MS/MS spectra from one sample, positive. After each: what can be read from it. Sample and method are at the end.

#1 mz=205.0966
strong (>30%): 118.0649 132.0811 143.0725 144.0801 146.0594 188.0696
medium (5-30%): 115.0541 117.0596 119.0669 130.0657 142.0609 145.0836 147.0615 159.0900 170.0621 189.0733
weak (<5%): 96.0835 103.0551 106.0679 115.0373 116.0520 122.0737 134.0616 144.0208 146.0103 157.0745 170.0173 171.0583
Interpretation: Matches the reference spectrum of Tryptophan. Formula C11H12N2O2, ion [M+H]+, structure NC(Cc1c[nH]c2ccccc12)C(=O)O. (Organoheterocyclic compounds / Indoles and derivatives). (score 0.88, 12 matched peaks). Observed at 0.9 min.
Assigned peaks: 115.0541 C9H7+; 118.0649 C8H8N+; 132.0811 C9H10N+; 143.0725 C10H9N+•; 144.0801 C10H10N+; 146.0594 C9H8NO+; 188.0696 C11H10NO2+

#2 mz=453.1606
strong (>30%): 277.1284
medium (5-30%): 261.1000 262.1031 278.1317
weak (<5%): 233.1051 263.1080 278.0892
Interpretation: Ion C19H25N4O9+, likely [M+H]+ of C19H24N4O9; structure open. Likely class: Organooxygen compounds. Observed at 1.1 min.
Assigned peaks: 262.1031 C9H16N3O6+; 277.1284 C13H17N4O3+

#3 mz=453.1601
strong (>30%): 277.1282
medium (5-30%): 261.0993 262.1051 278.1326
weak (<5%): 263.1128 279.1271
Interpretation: Ion C19H25N4O9+, likely [M+H]+ of C19H24N4O9; structure open. Likely class: Organooxygen compounds. Observed at 1.1 min.
Assigned peaks: 277.1282 C13H17N4O3+

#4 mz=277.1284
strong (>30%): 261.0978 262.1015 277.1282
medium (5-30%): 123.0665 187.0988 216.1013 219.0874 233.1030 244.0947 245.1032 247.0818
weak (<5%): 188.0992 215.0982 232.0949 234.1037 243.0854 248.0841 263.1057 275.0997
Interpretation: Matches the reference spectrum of 3-Desmethyltrimethoprim. Formula C13H16N4O3, ion [M+H]+, structure COc1cc(Cc2cnc(N)nc2N)cc(O)c1OC. Alternative with the same formula: 4-Desmethyltrimethoprim (COc1cc(Cc2cnc(N)nc2N)cc(OC)c1O). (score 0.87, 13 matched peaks). Observed at 1.3 min.
Assigned peaks: 123.0665 C5H7N4+; 219.0874 C10H11N4O2+; 233.1030 C11H13N4O2+; 245.1032 C12H13N4O2+; 247.0818 C11H11N4O3+; 261.0978 C12H13N4O3+; 277.1282 C13H17N4O3+ precursor

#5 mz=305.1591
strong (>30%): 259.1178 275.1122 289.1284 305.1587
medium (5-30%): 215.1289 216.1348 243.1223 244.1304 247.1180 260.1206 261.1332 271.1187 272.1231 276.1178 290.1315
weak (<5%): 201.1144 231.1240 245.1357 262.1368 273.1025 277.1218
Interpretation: Ion C15H21N4O3+, likely [M+H]+ of C15H20N4O3; structure open. Observed at 2.8 min.
Assigned peaks: 215.1289 C12H15N4+; 231.1240 C12H15N4O+; 243.1223 C13H15N4O+; 244.1304 C13H16N4O+•; 247.1180 C12H15N4O2+; 259.1178 C13H15N4O2+; 261.1332 C13H17N4O2+; 271.1187 C14H15N4O2+; 275.1122 C13H15N4O3+; 289.1284 C14H17N4O3+; 305.1587 C15H21N4O3+ precursor
Structure candidates for C15H20N4O3 [M+H]+, most likely first: 20% COc1cc(Cc2c(C)nc(N)nc2N)cc(OC)c1OC; 6% COc1cc(Nc2cc(N(C)C)ncn2)cc(OC)c1OC; 6% CNc1ncc(Cc2cc(OC)c(OC)c(OC)c2)c(N)n1; 68% not listed

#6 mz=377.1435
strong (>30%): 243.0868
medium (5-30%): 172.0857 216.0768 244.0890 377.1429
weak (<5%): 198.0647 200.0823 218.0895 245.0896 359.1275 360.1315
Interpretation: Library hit: Riboflavin; C17H20N4O6; [M+H]+; Cc1cc2nc3c(=O)[nH]c(=O)nc-3n(CC(O)C(O)C(O)CO)c2cc1C. Compound class: Organoheterocyclic compounds / Pteridines and derivatives. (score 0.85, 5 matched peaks). Observed at 2.8 min.
Assigned peaks: 172.0857 C10H10N3+; 198.0647 C11H8N3O+; 243.0868 C12H11N4O2+; 377.1429 C17H21N4O6+ precursor

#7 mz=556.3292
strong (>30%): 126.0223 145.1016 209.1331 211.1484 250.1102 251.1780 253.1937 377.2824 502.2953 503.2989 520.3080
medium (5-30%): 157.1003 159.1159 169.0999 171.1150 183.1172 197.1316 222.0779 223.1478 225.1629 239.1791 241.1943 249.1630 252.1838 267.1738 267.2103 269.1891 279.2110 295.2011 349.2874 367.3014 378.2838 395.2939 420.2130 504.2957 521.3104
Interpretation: The ion is C29H50NO7S+. Likely class: Steroids and steroid derivatives. Observed at 4.1 min.
Assigned peaks: 126.0223 C2H8NO3S+; 145.1016 C11H13+; 157.1003 C12H13+; 159.1159 C12H15+; 169.0999 C13H13+; 183.1172 C14H15+; 197.1316 C15H17+; 211.1484 C16H19+; 222.0779 C8H16NO4S+; 223.1478 C17H19+; 225.1629 C17H21+; 239.1791 C18H23+; 241.1943 C18H25+; 249.1630 C19H21+; 250.1102 C10H20NO4S+; 251.1780 C19H23+; 253.1937 C19H25+; 267.1738 C19H23O+; 267.2103 C20H27+; 269.1891 C19H25O+; 279.2110 C21H27+; 349.2874 C26H37+; 367.3014 C23H43OS+; 377.2824 C27H37O+; 395.2939 C27H39O2+; 502.2953 C29H44NO4S+; 504.2957 C25H46NO7S+; 520.3080 C29H46NO5S+

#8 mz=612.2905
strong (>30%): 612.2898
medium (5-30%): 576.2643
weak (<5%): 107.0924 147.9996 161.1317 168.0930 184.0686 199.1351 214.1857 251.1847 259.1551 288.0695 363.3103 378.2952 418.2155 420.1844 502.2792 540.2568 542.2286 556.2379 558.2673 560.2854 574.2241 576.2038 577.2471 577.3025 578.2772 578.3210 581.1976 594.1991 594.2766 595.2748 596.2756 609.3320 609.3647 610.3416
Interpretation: Formula only (level 4): ion C33H41ClF2N5O2+; adduct uncertain. Observed at 4.3 min.
Assigned peaks: 161.1317 C12H17+; 184.0686 C7H13ClF2N+; 251.1847 C13H23N4O+; 540.2568 C31H37ClF2N3O+; 556.2379 C30H35ClF2N4O2+•; 558.2673 C31H39ClF2N3O2+; 576.2643 C33H38ClFN4O2+•; 578.2772 C33H40ClFN4O2+•; 594.2766 C33H39ClF2N5O+; 612.2898 C33H41ClF2N5O2+ precursor

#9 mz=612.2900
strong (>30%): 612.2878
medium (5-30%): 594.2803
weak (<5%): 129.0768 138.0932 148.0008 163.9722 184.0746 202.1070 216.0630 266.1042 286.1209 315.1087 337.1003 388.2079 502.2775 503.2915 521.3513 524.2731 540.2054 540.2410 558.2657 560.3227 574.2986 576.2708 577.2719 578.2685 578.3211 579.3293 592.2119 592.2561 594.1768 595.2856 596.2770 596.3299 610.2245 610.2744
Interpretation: Formula only (level 4): ion C33H41ClF2N5O2+; adduct uncertain. Observed at 4.3 min.
Assigned peaks: 129.0768 C4H9N4O+; 216.0630 C7H11ClN5O+; 337.1003 C16H16ClF2N4+; 540.2410 C33H34ClFN4+•; 558.2657 C31H39ClF2N3O2+; 576.2708 C33H37ClF2N5+; 578.2685 C32H38ClFN5O2+; 594.2803 C33H39ClF2N5O+; 612.2878 C33H41ClF2N5O2+ precursor

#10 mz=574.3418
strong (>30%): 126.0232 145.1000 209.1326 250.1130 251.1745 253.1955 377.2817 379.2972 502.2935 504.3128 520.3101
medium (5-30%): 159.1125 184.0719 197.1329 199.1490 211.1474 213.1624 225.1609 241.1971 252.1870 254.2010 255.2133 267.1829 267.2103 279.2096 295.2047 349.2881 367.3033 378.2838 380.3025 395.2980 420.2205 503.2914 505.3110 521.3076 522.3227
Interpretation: Ion C29H52NO8S+, likely [M+H]+ of C29H51NO8S; structure open. Likely class: Steroids and steroid derivatives. Observed at 5.2 min.
Assigned peaks: 145.1000 C11H13+; 184.0719 C9H12O4+•; 209.1326 C16H17+; 211.1474 C16H19+; 213.1624 C16H21+; 241.1971 C15H29S+; 252.1870 C19H24+•; 255.2133 C16H31S+; 267.1829 C15H25NO3+•; 267.2103 C20H27+; 279.2096 C21H27+; 295.2047 C21H27O+; 349.2881 C26H37+; 367.3033 C23H43OS+; 377.2817 C27H37O+; 379.2972 C27H39O+; 502.2935 C26H46O7S+•; 503.2914 C25H45NO7S+•

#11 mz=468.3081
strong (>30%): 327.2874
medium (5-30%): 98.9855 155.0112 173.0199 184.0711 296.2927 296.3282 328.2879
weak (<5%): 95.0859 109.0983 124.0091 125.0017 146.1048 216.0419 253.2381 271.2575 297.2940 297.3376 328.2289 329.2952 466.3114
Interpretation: The ion is C22H47NO7P+. Likely class: Glycerophospholipids. Observed at 6.1 min.
Assigned peaks: 173.0199 C3H10O6P+; 296.2927 C19H38NO+; 327.2874 C20H39O3+

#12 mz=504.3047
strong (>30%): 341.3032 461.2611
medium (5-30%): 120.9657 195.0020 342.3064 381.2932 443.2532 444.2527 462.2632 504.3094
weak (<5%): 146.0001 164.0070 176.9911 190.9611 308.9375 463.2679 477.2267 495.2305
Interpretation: LPE 18:0, C23H48NO7P, [M+Na]+ (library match). Class: lysophosphatidylethanolamine. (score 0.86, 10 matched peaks). Observed at 6.4 min.
Assigned peaks: 146.0001 C4H5NO3P+; 164.0070 C2H8NNaO4P+; 176.9911 C3H7NaO5P+; 195.0020 C3H9NaO6P+; 341.3032 C21H41O3+; 443.2532 C21H41NaO6P+; 461.2611 C21H43NaO7P+; 504.3094 C23H48NNaO7P+ precursor

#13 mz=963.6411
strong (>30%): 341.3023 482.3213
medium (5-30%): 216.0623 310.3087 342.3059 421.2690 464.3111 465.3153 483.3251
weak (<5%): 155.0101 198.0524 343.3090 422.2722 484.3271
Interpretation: The ion is C46H97N2O14P2+. Likely class: Glycerophospholipids. Observed at 6.4 min.
Assigned peaks: 216.0623 C5H15NO6P+; 310.3087 C20H40NO+; 341.3023 C21H41O3+; 464.3111 C23H47NO6P+; 482.3213 C23H49NO7P+

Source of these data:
Source given for the study: animalia
Instrument: maXis
Preparation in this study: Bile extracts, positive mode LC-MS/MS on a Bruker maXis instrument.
Material: bile
Method: positive mode LC-MS/MS, maXis
Title: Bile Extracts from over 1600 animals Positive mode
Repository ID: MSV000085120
